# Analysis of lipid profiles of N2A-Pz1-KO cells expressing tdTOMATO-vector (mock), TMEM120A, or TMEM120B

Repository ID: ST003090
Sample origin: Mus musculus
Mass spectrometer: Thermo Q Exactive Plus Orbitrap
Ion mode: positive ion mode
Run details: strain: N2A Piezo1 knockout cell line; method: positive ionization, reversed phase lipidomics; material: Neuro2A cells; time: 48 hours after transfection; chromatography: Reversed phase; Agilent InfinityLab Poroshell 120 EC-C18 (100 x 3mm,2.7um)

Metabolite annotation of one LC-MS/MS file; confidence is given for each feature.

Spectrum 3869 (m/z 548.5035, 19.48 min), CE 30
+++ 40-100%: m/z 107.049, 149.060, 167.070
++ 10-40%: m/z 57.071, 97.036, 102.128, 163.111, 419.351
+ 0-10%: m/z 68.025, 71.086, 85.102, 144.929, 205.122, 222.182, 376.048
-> Ion formula C35H66NO3+; adduct and structure open. Class: Fatty Acyls.

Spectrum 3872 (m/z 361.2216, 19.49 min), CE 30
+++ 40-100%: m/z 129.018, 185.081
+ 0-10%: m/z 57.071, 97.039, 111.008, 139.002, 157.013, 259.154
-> [M+H]+ of Tributyl citrate (C18H32O7); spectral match. CCCCOC(=O)CC(O)(CC(=O)OCCCC)C(=O)OCCCC A positional isomer or stereoisomer could give the same spectrum.

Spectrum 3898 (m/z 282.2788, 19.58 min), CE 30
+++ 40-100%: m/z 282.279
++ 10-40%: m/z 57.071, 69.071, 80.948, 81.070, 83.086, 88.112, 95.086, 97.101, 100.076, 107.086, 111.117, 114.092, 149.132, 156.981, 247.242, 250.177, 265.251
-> Ion formula C18H36NO+; adduct and structure open. Class: Fatty Acyls.
